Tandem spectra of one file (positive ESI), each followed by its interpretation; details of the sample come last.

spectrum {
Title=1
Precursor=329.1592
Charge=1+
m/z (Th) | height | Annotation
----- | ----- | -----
129.0185 | 100 | C5H5O4+
139.0025 | 28 | 
157.0134 | 41 | C6H5O5+ (loss of C10H20O2)
185.0810 | 23 | C9H13O4+ (loss of C7H12O3)
187.1119 | 10 | C13H15O+ (loss of C3H10O6)
269.1543 | 10 | 
269.1904 | 17 | 
297.1492 | 22 | 
297.1855 | 25 | 
311.3140 | 33 | 
}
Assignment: Ion formula C16H25O7+; adduct and structure open. Estimated probability 0.97. RT 10.8 min.

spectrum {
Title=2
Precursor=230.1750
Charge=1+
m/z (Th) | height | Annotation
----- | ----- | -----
93.0703 | 8 | C7H9+ (loss of C5H15NO3)
97.0655 | 6 | C6H9O+ (loss of C6H15NO2)
107.0859 | 9 | C8H11+ (loss of C4H13NO3)
135.1171 | 30 | C10H15+ (loss of C2H9NO3)
152.1436 | 19 | C10H18N+ (loss of C2H6O3)
153.1274 | 19 | C10H17O+ (loss of C2H7NO2)
163.1115 | 6 | C11H15O+ (loss of CH9NO2)
170.1536 | 6 | C10H20NO+ (loss of C2H4O2)
180.1386 | 8 | C11H18NO+ (loss of CH6O2)
198.1490 | 100 | C11H20NO2+ (loss of CH4O)
}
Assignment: Ion C12H24NO3+, likely [M+H]+ of C12H23NO3; structure open. Estimated probability 1.00. RT 7.5 min.

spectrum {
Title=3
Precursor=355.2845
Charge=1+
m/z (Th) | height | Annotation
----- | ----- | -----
81.0706 | 19 | C6H9+
83.0862 | 20 | C6H11+
95.0861 | 46 | C7H11+
107.0859 | 16 | C8H11+
109.1016 | 100 | C8H13+
121.1012 | 16 | C9H13+
123.1171 | 30 | C9H15+
137.1323 | 16 | C10H17+
151.1482 | 36 | C11H19+
295.1694 | 25 | 
}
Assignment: Ion C21H39O4+, likely [M+H]+ of C21H38O4; structure open. Estimated probability 0.83. RT 10.4 min.

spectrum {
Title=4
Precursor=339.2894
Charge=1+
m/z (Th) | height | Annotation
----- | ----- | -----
81.0705 | 22 | C6H9+
95.0861 | 53 | C7H11+
109.1016 | 100 | C8H13+
111.0808 | 20 | C7H11O+
121.1015 | 34 | C9H13+
123.1171 | 50 | C9H15+
137.0962 | 38 | C9H13O+
149.1326 | 29 | C11H17+ (loss of C10H22O3)
151.1482 | 51 | C11H19+ (loss of C10H20O3)
321.2789 | 85 | C21H37O2+ (loss of H2O)
}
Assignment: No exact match. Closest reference: FA 18:2 ([M+H]+ 281.2475), shifted by +58.0419 (+C3H6O). (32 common, 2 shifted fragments) Ion C21H39O3+, neutral C21H38O3. Treat the relationship as a lead only. RT 10.7 min.

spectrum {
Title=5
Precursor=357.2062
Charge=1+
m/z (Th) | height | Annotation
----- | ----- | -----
95.0861 | 35 | C7H11+
189.0914 | 38 | C12H13O2+ (loss of C10H16O2)
240.2321 | 38 | 
263.1284 | 27 | C15H19O4+ (loss of C7H10)
279.1752 | 33 | C20H23O+ (loss of C2H6O3)
283.1691 | 39 | C19H23O2+ (loss of C3H6O2)
297.1494 | 26 | C19H21O3+ (loss of C3H8O)
297.1852 | 55 | C20H25O2+ (loss of C2H4O2)
325.1807 | 51 | C21H25O3+ (loss of CH4O)
357.2059 | 100 | precursor
}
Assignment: Ion formula C22H29O4+; adduct and structure open. Estimated probability 1.00. RT 10.5 min.

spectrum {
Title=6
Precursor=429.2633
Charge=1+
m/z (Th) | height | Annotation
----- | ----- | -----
133.1013 | 9 | C10H13+
269.1535 | 10 | C18H21O2+ (loss of C8H16O3)
333.2209 | 10 | C24H29O+ (loss of C2H8O4)
351.2314 | 11 | C24H31O2+ (loss of C2H6O3)
361.2159 | 12 | C25H29O2+ (loss of CH8O3)
379.2272 | 23 | C25H31O3+ (loss of CH6O2)
393.2419 | 14 | C26H33O3+ (loss of 2 H2O)
397.2380 | 12 | C25H33O4+ (loss of CH4O)
411.2530 | 63 | C26H35O4+ (loss of H2O)
429.2639 | 100 | precursor
}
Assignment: Ion formula C26H37O5+; adduct and structure open. Estimated probability 0.99. RT 10.9 min.

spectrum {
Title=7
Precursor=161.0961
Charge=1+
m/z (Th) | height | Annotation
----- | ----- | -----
91.0096 | 5 | 
91.0550 | 8 | C7H7+ (loss of C4H6O)
105.0703 | 31 | C8H9+ (loss of C3H4O)
118.9051 | 5 | 
119.0859 | 17 | C9H11+ (loss of C2H2O)
133.1011 | 33 | C10H13+ (loss of CO)
140.0038 | 5 | 
161.0960 | 100 | precursor
}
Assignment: Ion formula C11H13O+; adduct and structure open. Estimated probability 1.00. RT 10.4 min.

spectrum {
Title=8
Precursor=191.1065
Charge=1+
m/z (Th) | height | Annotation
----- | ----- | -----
93.0704 | 15 | C7H9+ (loss of C5H6O2)
105.0702 | 14 | C8H9+ (loss of C4H6O2)
107.0859 | 21 | C8H11+ (loss of C4H4O2)
108.9047 | 13 | 
109.0653 | 24 | C7H9O+ (loss of C5H6O)
131.0859 | 14 | C10H11+ (loss of C2H4O2)
135.0807 | 23 | C9H11O+ (loss of C3H4O)
145.1016 | 14 | C11H13+ (loss of CH2O2)
163.1119 | 15 | C11H15O+ (loss of CO)
191.1067 | 100 | precursor
}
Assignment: Ion formula C12H15O2+; adduct and structure open. Estimated probability 1.00. RT 10.1 min.

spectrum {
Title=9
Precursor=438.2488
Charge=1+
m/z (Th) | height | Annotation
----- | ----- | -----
301.1444 | 57 | 
311.1644 | 62 | C20H23O3+ (loss of C3H13NO4)
329.1385 | 89 | 
329.1754 | 61 | C20H25O4+ (loss of C3H11NO3)
343.1911 | 71 | C21H27O4+ (loss of C2H9NO3)
361.1633 | 75 | 
371.1863 | 78 | C22H27O5+ (loss of CH9NO2)
389.1572 | 77 | 
389.1972 | 100 | C22H29O6+ (loss of CH7NO)
421.2306 | 60 | 
}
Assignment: Ion formula C23H36NO7+; adduct and structure open. Estimated probability 1.00. RT 9.7 min.

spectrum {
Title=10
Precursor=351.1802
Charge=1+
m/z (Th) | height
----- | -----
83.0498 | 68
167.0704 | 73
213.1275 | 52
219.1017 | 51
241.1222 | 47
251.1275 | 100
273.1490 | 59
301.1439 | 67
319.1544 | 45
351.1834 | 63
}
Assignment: Not annotated. RT 9.5 min.

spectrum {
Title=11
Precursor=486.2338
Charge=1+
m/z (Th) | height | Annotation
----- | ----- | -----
299.1282 | 77 | 
313.1441 | 57 | 
341.1387 | 60 | C20H21O5+ (loss of C3H15NO5)
359.1497 | 100 | C20H23O6+ (loss of C3H13NO4)
377.1608 | 74 | C20H25O7+ (loss of C3H11NO3)
387.1443 | 58 | C21H23O7+ (loss of C2H13NO3)
391.1772 | 80 | C21H27O7+ (loss of C2H9NO3)
405.1552 | 63 | C21H25O8+ (loss of C2H11NO2)
419.1708 | 70 | C22H27O8+ (loss of CH9NO2)
437.1865 | 95 | 
}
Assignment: Ion C23H36NO10+, likely [M+NH4]+ of C23H32O10; structure open. Estimated probability 0.97. RT 8.2 min.

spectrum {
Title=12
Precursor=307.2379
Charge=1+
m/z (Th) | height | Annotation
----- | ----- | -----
159.1169 | 2 | 
187.1119 | 3 | 
205.1224 | 1 | 
215.1070 | 2 | 
229.1229 | 2 | 
247.1329 | 2 | 
261.2326 | 21 | C17H29N2+ (loss of CH2O2)
275.1281 | 2 | 
289.2275 | 100 | C18H29N2O+ (loss of H2O)
307.2381 | 57 | precursor
}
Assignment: Ion formula C18H31N2O2+; adduct and structure open. Estimated probability 0.99. RT 8.6 min.

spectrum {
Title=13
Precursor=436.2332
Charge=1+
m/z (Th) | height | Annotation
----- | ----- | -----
299.1649 | 38 | C19H23O3+ (loss of C4H11NO4)
309.1486 | 44 | C20H21O3+ (loss of C3H13NO4)
327.1591 | 50 | C20H23O4+ (loss of C3H11NO3)
341.1749 | 50 | C21H25O4+ (loss of C2H9NO3)
359.1858 | 52 | C21H27O5+ (loss of C2H7NO2)
369.1676 | 44 | 
387.1807 | 100 | C22H27O6+ (loss of CH7NO)
401.1882 | 40 | 
401.2408 | 43 | 
419.2038 | 52 | 
}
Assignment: Ion C23H34NO7+, likely [M+NH4]+ of C23H30O7; structure open. Estimated probability 0.96. RT 9.7 min.

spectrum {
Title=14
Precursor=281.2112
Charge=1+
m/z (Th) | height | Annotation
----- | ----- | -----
81.0705 | 54 | C6H9+
93.0703 | 48 | C7H9+ (loss of C10H20O3)
95.0861 | 71 | C7H11+ (loss of C10H18O3)
105.0703 | 50 | C8H9+ (loss of C9H20O3)
119.0860 | 62 | C9H11+ (loss of C8H18O3)
133.1013 | 47 | C10H13+ (loss of C7H16O3)
189.1634 | 62 | C14H21+ (loss of C3H8O3)
231.1746 | 47 | C16H23O+ (loss of CH6O2)
249.1276 | 62 | 
249.1850 | 100 | C16H25O2+ (loss of CH4O)
}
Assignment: Ion formula C17H29O3+; adduct and structure open. Estimated probability 0.99. RT 10.7 min.

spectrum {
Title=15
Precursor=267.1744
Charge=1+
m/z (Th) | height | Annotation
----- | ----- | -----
95.0860 | 6 | C7H11+ (loss of C12H12O)
169.1012 | 10 | C13H13+ (loss of C6H10O)
183.1169 | 6 | C14H15+ (loss of C5H8O)
193.1012 | 7 | C15H13+ (loss of C4H10O)
207.1173 | 4 | C16H15+ (loss of C3H8O)
211.1120 | 35 | C15H15O+ (loss of C4H8)
225.1278 | 7 | C16H17O+ (loss of C3H6)
249.1631 | 7 | 
252.0077 | 8 | 
267.1746 | 100 | precursor
}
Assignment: Ion formula C19H23O+; adduct and structure open. Estimated probability 1.00. RT 10.7 min.

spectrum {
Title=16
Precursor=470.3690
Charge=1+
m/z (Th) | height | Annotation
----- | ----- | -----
85.1017 | 25 | C6H13+
89.0603 | 100 | C4H9O2+
95.0862 | 17 | C7H11+
107.0859 | 20 | C8H11+
121.1014 | 19 | C9H13+
133.0861 | 53 | C6H13O3+
269.1541 | 20 | 
343.1912 | 18 | 
389.1976 | 19 | 
421.2218 | 21 | 
}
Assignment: Ion C23H52NO8+, likely [M+NH4]+ of C23H48O8; structure open. Class: Organooxygen compounds. Estimated probability 0.91. RT 10.0 min.
Structure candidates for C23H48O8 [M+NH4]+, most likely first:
  CCCCCCCCCOCCOCCOCCOCCOCCOCCOCCO (26%)
  not listed (74%)

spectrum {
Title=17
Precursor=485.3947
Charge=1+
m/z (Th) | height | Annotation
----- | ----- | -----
84.0451 | 3 | 
87.0447 | 2 | 
88.0763 | 3 | 
116.0710 | 6 | C5H10NO2+
130.0865 | 84 | C6H12NO2+
228.1960 | 100 | C13H26NO2+
270.2067 | 3 | 
411.3582 | 3 | 
485.3953 | 43 | precursor
}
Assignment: Ion formula probably C27H53N2O5+. Estimated probability 0.62. RT 10.1 min.

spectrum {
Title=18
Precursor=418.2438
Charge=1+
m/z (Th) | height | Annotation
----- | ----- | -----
83.0498 | 5 | C5H7O+
101.0602 | 11 | C5H9O2+
111.0444 | 25 | C6H7O2+
129.0548 | 18 | C6H9O3+
147.0654 | 7 | C6H11O4+
183.1020 | 8 | C10H15O3+
201.1123 | 67 | C10H17O4+
255.1594 | 5 | C14H23O4+ (loss of C6H13NO4)
273.1703 | 8 | C14H25O5+ (loss of C6H11NO3)
401.2175 | 100 | C20H33O8+ (loss of NH3)
}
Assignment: Ion formula C20H36NO8+; adduct and structure open. Class: Carboxylic acids and derivatives. Estimated probability 1.00. RT 9.7 min.

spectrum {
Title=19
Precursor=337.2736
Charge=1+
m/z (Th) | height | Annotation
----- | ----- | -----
95.0860 | 48 | C7H11+
107.0860 | 29 | C8H11+
109.1016 | 100 | C8H13+
121.1015 | 38 | C9H13+
123.1170 | 39 | C9H15+
135.1171 | 32 | C10H15+
137.0963 | 33 | C9H13O+
149.1326 | 38 | C11H17+ (loss of C10H20O3)
191.1794 | 29 | C14H23+ (loss of C7H14O3)
337.2733 | 42 | precursor
}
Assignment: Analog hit: FA 18:3;O | [M+H]+ | delta +42.0470 | +C3H6. (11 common, 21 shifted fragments) Likely C21H36O3, observed as [M+H]+. Treat the relationship as a lead only. RT 10.6 min.

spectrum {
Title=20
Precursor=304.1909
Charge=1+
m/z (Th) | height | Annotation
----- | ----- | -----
139.0755 | 3 | 
147.1169 | 3 | 
175.1120 | 8 | C12H15O+ (loss of C6H11NO2)
201.1276 | 4 | C14H17O+ (loss of C4H9NO2)
227.1441 | 4 | 
241.1590 | 8 | C17H21O+ (loss of CH5NO2)
245.1536 | 4 | 
269.1535 | 16 | C18H21O2+ (loss of H2O + NH3)
287.1642 | 100 | C18H23O3+ (loss of NH3)
304.1916 | 16 | precursor
}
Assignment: Ion C18H26NO3+, likely [M+NH4]+ of C18H22O3; structure open. Estimated probability 0.87. RT 9.1 min.

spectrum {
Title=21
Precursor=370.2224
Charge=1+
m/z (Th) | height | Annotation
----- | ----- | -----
187.1117 | 13 | C13H15O+ (loss of C6H17NO5)
205.1224 | 15 | C13H17O2+ (loss of C6H15NO4)
215.1069 | 15 | 
233.1172 | 22 | 
275.1275 | 16 | C16H19O4+ (loss of C3H13NO2)
293.1377 | 13 | 
321.1327 | 18 | 
335.1485 | 17 | 
335.1849 | 100 | C19H27O5+ (loss of H2O + NH3)
353.1584 | 16 | 
}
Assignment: Ion C19H32NO6+, likely [M+NH4]+ of C19H28O6; structure open. Estimated probability 0.97. RT 7.4 min.

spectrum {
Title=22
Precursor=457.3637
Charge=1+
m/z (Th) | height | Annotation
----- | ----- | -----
84.0450 | 3 | 
102.0554 | 4 | C4H8NO2+
116.0709 | 85 | C5H10NO2+
214.1802 | 100 | C12H24NO2+
256.1906 | 4 | 
397.3428 | 5 | C23H45N2O3+ (loss of C2H4O2)
457.3638 | 46 | precursor
}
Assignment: Ion C25H49N2O5+, likely [M+H]+ of C25H48N2O5; structure open. Estimated probability 0.74. RT 9.2 min.

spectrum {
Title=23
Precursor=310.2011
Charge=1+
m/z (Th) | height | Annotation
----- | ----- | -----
149.0962 | 6 | C10H13O+ (loss of C7H15NO3)
173.0962 | 8 | 
173.1327 | 7 | C13H17+ (loss of C4H11NO4)
191.1071 | 13 | C12H15O2+ (loss of C5H13NO2)
215.1445 | 6 | C15H19O+ (loss of C2H9NO3)
219.1023 | 6 | 
233.1173 | 17 | C14H17O3+ (loss of C3H11NO)
247.1694 | 9 | C16H23O2+ (loss of CH5NO2)
265.1799 | 100 | C16H25O3+ (loss of CH3NO)
293.1752 | 15 | C17H25O4+ (loss of NH3)
}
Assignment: Ion formula C17H28NO4+; adduct and structure open. Estimated probability 0.99. RT 9.5 min.

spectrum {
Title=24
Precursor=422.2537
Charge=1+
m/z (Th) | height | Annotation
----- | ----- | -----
133.1014 | 50 | C10H13+
281.1540 | 42 | 
295.1685 | 36 | 
313.1802 | 100 | C20H25O3+ (loss of C3H11NO3)
327.1960 | 41 | C21H27O3+ (loss of C2H9NO3)
341.1750 | 55 | C21H25O4+ (loss of C2H11NO2)
345.2067 | 46 | C21H29O4+ (loss of C2H7NO2)
355.1902 | 51 | C22H27O4+ (loss of CH9NO2)
373.2012 | 98 | C22H29O5+ (loss of CH7NO)
405.2301 | 50 | 
}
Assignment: Ion C23H36NO6+, likely [M+NH4]+ of C23H32O6; structure open. Estimated probability 0.98. RT 10.3 min.

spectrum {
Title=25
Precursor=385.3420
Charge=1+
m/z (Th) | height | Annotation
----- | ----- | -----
84.0450 | 3 | 
102.0554 | 4 | 
116.0709 | 74 | C5H10NO2+
214.1802 | 100 | C12H24NO2+ (loss of C10H21NO)
227.2121 | 2 | 
325.3215 | 7 | C20H41N2O+ (loss of C2H4O2)
385.3426 | 39 | precursor
}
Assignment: Ion C22H45N2O3+, likely [M+H]+ of C22H44N2O3; structure open. Estimated probability 0.99. RT 9.5 min.

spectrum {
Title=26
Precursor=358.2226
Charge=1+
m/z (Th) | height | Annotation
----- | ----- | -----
161.1326 | 14 | C12H17+ (loss of C6H15NO6)
189.1276 | 16 | C13H17O+ (loss of C5H15NO5)
221.1535 | 30 | C14H21O2+ (loss of C4H11NO4)
231.1380 | 20 | C15H19O2+ (loss of C3H13NO4)
249.1490 | 24 | C15H21O3+ (loss of C3H11NO3)
263.1648 | 15 | C16H23O3+ (loss of C2H9NO3)
277.1440 | 15 | C16H21O4+ (loss of C2H11NO2)
281.1757 | 67 | C16H25O4+ (loss of C2H7NO2)
309.1704 | 100 | C17H25O5+ (loss of CH7NO)
341.1968 | 40 | C18H29O6+ (loss of NH3)
}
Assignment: Ion C18H32NO6+, likely [M+NH4]+ of C18H28O6; structure open. Estimated probability 1.00. RT 10.2 min.

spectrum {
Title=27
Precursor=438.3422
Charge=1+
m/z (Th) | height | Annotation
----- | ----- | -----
85.1019 | 36 | C6H13+
89.0603 | 67 | C4H9O2+
103.0395 | 43 | C4H7O3+
103.0757 | 32 | C5H11O2+
133.0861 | 47 | C6H13O3+
157.1223 | 100 | C9H17O2+
158.1258 | 68 | 
159.1281 | 34 | 
239.1488 | 32 | C10H23O6+ (loss of C12H25NO)
421.3549 | 24 | 
}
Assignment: Ion C22H48NO7+, likely [M+NH4]+ of C22H44O7; structure open. Estimated probability 0.98. RT 10.8 min.

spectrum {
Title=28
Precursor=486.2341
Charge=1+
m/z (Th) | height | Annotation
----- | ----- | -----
271.1334 | 28 | 
299.1281 | 33 | 
345.1336 | 33 | 
359.1487 | 38 | C20H23O6+ (loss of C3H13NO4)
377.1603 | 41 | C20H25O7+ (loss of C3H11NO3)
391.1759 | 30 | C21H27O7+ (loss of C2H9NO3)
405.1511 | 33 | 
419.1671 | 30 | 
437.1820 | 42 | C22H29O9+ (loss of CH7NO)
486.2368 | 100 | precursor
}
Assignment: Ion C23H36NO10+, likely [M+NH4]+ of C23H32O10; structure open. Estimated probability 0.92. RT 9.0 min.

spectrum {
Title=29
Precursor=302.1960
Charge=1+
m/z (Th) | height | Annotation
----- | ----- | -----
81.0705 | 19 | C6H9+
109.0652 | 28 | C7H9O+ (loss of C8H19NO4)
141.0911 | 25 | C8H13O2+ (loss of C7H15NO3)
167.1071 | 16 | C10H15O2+ (loss of C5H13NO3)
169.0861 | 100 | C9H13O3+ (loss of C6H15NO2)
211.1331 | 11 | C12H19O3+ (loss of C3H9NO2)
225.1479 | 16 | 
253.1438 | 22 | C14H21O4+ (loss of CH7NO)
267.1577 | 14 | 
284.2949 | 43 | 
}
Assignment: Ion C15H28NO5+, likely [M+NH4]+ of C15H24O5; structure open. Estimated probability 0.94. RT 10.0 min.

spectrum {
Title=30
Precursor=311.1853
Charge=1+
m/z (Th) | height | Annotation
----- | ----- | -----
140.1433 | 12 | 
142.1591 | 6 | 
153.0547 | 9 | C8H9O3+ (loss of C9H18O2)
172.1696 | 15 | 
191.1068 | 8 | C12H15O2+ (loss of C5H12O3)
209.1173 | 100 | C12H17O3+ (loss of C5H10O2)
237.1121 | 76 | C13H17O4+ (loss of C4H10O)
251.1644 | 6 | C15H23O3+ (loss of C2H4O2)
255.1225 | 16 | C13H19O5+ (loss of C4H8)
293.1759 | 7 | C17H25O4+ (loss of H2O)
}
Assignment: Ion formula probably C17H27O5+. Estimated probability 0.83. RT 9.3 min.

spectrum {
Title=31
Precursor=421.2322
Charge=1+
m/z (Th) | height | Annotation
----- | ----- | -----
95.0861 | 2 | C7H11+
107.0859 | 2 | C8H11+
109.1015 | 3 | C8H13+
119.0859 | 2 | C9H11+
121.1016 | 2 | C9H13+
146.9819 | 30 | C2H5NaO4P+
203.0445 | 5 | C6H13NaO4P+
221.0549 | 9 | C6H15NaO5P+
321.1439 | 28 | C12H27NaO6P+ (loss of C6H12O)
421.2333 | 100 | precursor
}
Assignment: Ion C18H39NaO7P+, likely [M+Na]+ of C18H39O7P; structure open. Estimated probability 0.95. RT 10.4 min.
Structure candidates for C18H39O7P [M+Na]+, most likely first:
  Tri(butoxyethyl)phosphate, CCCCOCCOP(=O)(OCCOCCCC)OCCOCCCC (16%)
  not listed (84%)

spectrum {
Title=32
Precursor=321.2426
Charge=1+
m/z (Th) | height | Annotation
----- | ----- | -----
93.0703 | 29 | C7H9+
95.0861 | 31 | C7H11+
107.0859 | 43 | C8H11+
109.1016 | 43 | C8H13+
121.1014 | 36 | C9H13+
123.1172 | 35 | C9H15+ (loss of C11H18O3)
147.1167 | 24 | C11H15+ (loss of C9H18O3)
149.1326 | 100 | C11H17+ (loss of C9H16O3)
159.1168 | 24 | C12H15+ (loss of C8H18O3)
303.2321 | 56 | C20H31O2+ (loss of H2O)
}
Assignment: Ion C20H33O3+, likely [M+H]+ of C20H32O3; structure open. Class: Prenol lipids. Estimated probability 0.81. RT 10.2 min.

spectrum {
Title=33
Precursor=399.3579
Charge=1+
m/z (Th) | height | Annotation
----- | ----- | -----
84.0450 | 2 | 
87.0447 | 1 | 
88.0762 | 2 | 
107.0861 | 1 | 
116.0709 | 4 | C5H10NO2+
130.0865 | 75 | C6H12NO2+
227.2113 | 2 | 
228.1960 | 100 | C13H26NO2+ (loss of C10H21NO)
325.3218 | 4 | C20H41N2O+ (loss of C3H6O2)
399.3585 | 38 | precursor
}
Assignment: Ion C23H47N2O3+, likely [M+H]+ of C23H46N2O3; structure open. Class: Carboxylic acids and derivatives. Estimated probability 0.96. RT 10.1 min.

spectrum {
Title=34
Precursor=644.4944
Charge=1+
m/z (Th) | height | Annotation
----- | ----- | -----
87.0447 | 7 | C4H7O2+
89.0603 | 100 | C4H9O2+
131.0705 | 3 | 
133.0861 | 74 | C6H13O3+
177.1123 | 19 | C8H17O4+
221.1379 | 4 | 
283.1761 | 2 | 
415.2531 | 3 | 
459.2804 | 21 | C20H43O11+ (loss of C12H27N)
644.4979 | 2 | precursor
}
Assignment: Ion C32H70NO11+, likely [M+NH4]+ of C32H66O11; structure open. Estimated probability 0.90. RT 10.5 min.
Structure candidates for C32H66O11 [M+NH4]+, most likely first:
  CCCCCCCCCCCCOCCOCCOCCOCCOCCOCCOCCOCCOCCOCCO (37%)
  CC(C)CC(C)CC(CC(C)C)OCCOCCOCCOCCOCCOCCOCCOCCOCCOCCO (6%)
  CCCCCCCCCCC(C)OCCOCCOCCOCCOCCOCCOCCOCCOCCOCCO (in silico) (4%)
  not listed (53%)

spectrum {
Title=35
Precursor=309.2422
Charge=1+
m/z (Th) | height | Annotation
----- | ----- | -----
81.0705 | 14 | C6H9+
95.0861 | 15 | C7H11+
107.0859 | 11 | C8H11+
109.1016 | 17 | C8H13+
119.0857 | 11 | C9H11+ (loss of C10H22O3)
123.1171 | 11 | C9H15+ (loss of C10H18O3)
133.1010 | 10 | C10H13+ (loss of C9H20O3)
249.2212 | 22 | C17H29O+ (loss of C2H4O2)
259.2063 | 11 | C18H27O+ (loss of CH6O2)
277.2162 | 100 | C18H29O2+ (loss of CH4O)
}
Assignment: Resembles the [M+H]+ spectrum of Methyl jasmonate (CCC=CCC1C(=O)CCC1CC(=O)OC, m/z 225.1485); the precursor differs by +C6H12. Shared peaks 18, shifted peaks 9. Likely C19H32O3, observed as [M+H]+. The scaffold is a hypothesis. RT 10.7 min.

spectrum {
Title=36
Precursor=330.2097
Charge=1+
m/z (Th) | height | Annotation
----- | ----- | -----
91.0548 | 23 | C7H7+
102.0919 | 8 | C5H12NO+
127.0579 | 8 | C7H11S+
135.1171 | 11 | C10H15+ (loss of C7H17NO3S)
149.0236 | 11 | 
169.1047 | 100 | C10H17S+ (loss of C7H15NO3)
186.1313 | 15 | C10H20NS+ (loss of C7H12O3)
229.1259 | 47 | C12H21O2S+ (loss of C5H11NO)
246.1524 | 22 | C12H24NO2S+ (loss of C5H8O)
270.1887 | 26 | C15H28NOS+ (loss of C2H4O2)
}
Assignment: Ion C17H32NO3S+, likely [M+H]+ of C17H31NO3S; structure open. Estimated probability 0.91. RT 10.5 min.

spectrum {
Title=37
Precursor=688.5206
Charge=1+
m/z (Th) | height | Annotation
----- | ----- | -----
85.1018 | 14 | C6H13+
87.0447 | 8 | C4H7O2+
89.0603 | 100 | C4H9O2+
97.1017 | 3 | 
111.1171 | 3 | 
117.0913 | 10 | C6H13O2+
131.0703 | 4 | 
133.0861 | 47 | C6H13O3+
177.1124 | 15 | C8H17O4+
257.2474 | 6 | C16H33O2+
}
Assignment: Ion C34H74NO12+, likely [M+NH4]+ of C34H70O12; structure open. Estimated probability 0.98. RT 10.8 min.
Structure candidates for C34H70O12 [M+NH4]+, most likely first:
  CCCCCCCCCCCCOCCOCCOCCOCCOCCOCCOCCOCCOCCOCCOCCO (46%)
  CCCCCCCCCCOCC(C)OCC(C)OCCOCCOCCOCCOCCOCCOCCOCCOCCO (in silico) (6%)
  not listed (48%)

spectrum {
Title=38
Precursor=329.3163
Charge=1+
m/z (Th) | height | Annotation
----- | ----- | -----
127.1119 | 28 | C8H15O+
128.1436 | 24 | C8H18N+
140.1436 | 19 | C9H18N+ (loss of C10H23NO2)
142.1591 | 23 | C9H20N+ (loss of C10H21NO2)
158.1541 | 19 | C9H20NO+ (loss of C10H21NO)
170.1541 | 51 | C10H20NO+ (loss of C9H21NO)
172.1694 | 7 | C10H22NO+ (loss of C9H19NO)
191.1064 | 7 | 
311.3060 | 13 | C19H39N2O+ (loss of H2O)
329.3164 | 100 | precursor
}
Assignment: Ion formula C19H41N2O2+; adduct and structure open. Estimated probability 0.96. RT 8.1 min.

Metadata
Source given for the study: environmental samples
Instrument: Q Exactive
Study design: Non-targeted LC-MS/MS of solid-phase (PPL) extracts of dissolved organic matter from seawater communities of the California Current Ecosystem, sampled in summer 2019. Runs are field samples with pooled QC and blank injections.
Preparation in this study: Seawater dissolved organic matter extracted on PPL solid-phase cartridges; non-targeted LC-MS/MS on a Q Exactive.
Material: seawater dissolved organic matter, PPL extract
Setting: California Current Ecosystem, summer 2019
Extract: PPL solid-phase extraction
Study: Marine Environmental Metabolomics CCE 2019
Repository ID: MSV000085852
